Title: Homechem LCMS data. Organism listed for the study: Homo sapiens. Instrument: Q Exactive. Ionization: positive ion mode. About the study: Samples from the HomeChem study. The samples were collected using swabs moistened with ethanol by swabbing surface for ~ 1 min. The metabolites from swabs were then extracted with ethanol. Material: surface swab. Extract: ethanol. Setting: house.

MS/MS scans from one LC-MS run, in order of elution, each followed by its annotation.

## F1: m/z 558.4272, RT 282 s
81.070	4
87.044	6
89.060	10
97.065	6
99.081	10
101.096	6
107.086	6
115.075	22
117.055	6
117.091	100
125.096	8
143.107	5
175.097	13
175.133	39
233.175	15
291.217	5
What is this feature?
Formula only (level 4): ion C33H56N3O4+; adduct uncertain.
Fragment ions: 233.175: C12H25O4+ | 175.133: C9H19O3+ | 175.097: C8H15O4+ | 143.107: C8H15O2+ | 125.096: C8H13O+ | 117.091: C6H13O2+ | 117.055: C5H9O3+ | 115.075: C6H11O2+ | 107.086: C8H11+ | 101.096: C6H13O+ | 99.081: C6H11O+ | 97.065: C6H9O+ | 87.044: C4H7O2+ | 81.070: C6H9+

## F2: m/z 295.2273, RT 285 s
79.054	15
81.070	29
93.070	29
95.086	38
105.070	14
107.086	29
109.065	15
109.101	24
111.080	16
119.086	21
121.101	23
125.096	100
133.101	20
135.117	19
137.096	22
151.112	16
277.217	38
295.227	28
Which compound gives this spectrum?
Ion formula C18H31O3+; adduct and structure open. Estimated probability 1.00.
Fragment ions: 295.227: precursor | 277.217: C18H29O2+ loss of H2O | 151.112: C10H15O+ loss of C8H16O2 | 137.096: C9H13O+ loss of C9H18O2 | 135.117: C10H15+ loss of C8H16O3 | 133.101: C10H13+ loss of C8H18O3 | 125.096: C8H13O+ loss of C10H18O2 | 121.101: C9H13+ loss of C9H18O3 | 119.086: C9H11+ loss of C9H20O3 | 111.080: C7H11O+ loss of C11H20O2 | 109.101: C8H13+ loss of C10H18O3 | 109.065: C7H9O+ loss of C11H22O2 | 107.086: C8H11+ loss of C10H20O3 | 105.070: C8H9+ loss of C10H22O3 | 95.086: C7H11+ | 93.070: C7H9+ | 81.070: C6H9+ | 79.054: C6H7+

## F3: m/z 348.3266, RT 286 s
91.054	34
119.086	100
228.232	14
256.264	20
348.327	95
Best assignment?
Ion formula C23H42NO+; adduct and structure open. Estimated probability 0.99.
Fragment ions: 348.327: precursor | 256.264: C16H34NO+ loss of C7H8 | 228.232: C14H30NO+ loss of C9H12 | 119.086: C9H11+ | 91.054: C7H7+

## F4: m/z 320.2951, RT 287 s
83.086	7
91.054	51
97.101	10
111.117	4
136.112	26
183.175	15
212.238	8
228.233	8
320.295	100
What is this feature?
Likely formula C21H38NO ([M]+, ion C21H38NO+). Estimated probability 0.71.
Fragment ions: 320.295: precursor | 228.233: C14H30NO+ loss of C7H8 | 212.238: C14H30N+ loss of C7H8O | 183.175: C12H23O+ loss of C9H15N | 136.112: C9H14N+ loss of C12H24O | 111.117: C8H15+ | 97.101: C7H13+ | 91.054: C7H7+ | 83.086: C6H11+

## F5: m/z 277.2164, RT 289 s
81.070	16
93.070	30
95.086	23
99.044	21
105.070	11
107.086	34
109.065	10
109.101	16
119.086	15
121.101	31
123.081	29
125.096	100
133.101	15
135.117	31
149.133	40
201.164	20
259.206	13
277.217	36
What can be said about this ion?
Ion formula C18H29O2+; adduct and structure open. Estimated probability 1.00.
Fragment ions: 277.217: precursor | 259.206: C18H27O+ loss of H2O | 201.164: C15H21+ loss of C3H8O2 | 149.133: C11H17+ loss of C7H12O2 | 135.117: C10H15+ loss of C8H14O2 | 133.101: C10H13+ loss of C8H16O2 | 125.096: C8H13O+ loss of C10H16O | 123.081: C8H11O+ loss of C10H18O | 121.101: C9H13+ loss of C9H16O2 | 119.086: C9H11+ loss of C9H18O2 | 109.101: C8H13+ loss of C10H16O2 | 109.065: C7H9O+ loss of C11H20O | 107.086: C8H11+ loss of C10H18O2 | 105.070: C8H9+ loss of C10H20O2 | 99.044: C5H7O2+ loss of C13H22 | 95.086: C7H11+ loss of C11H18O2 | 93.070: C7H9+ loss of C11H20O2 | 81.070: C6H9+ loss of C12H20O2
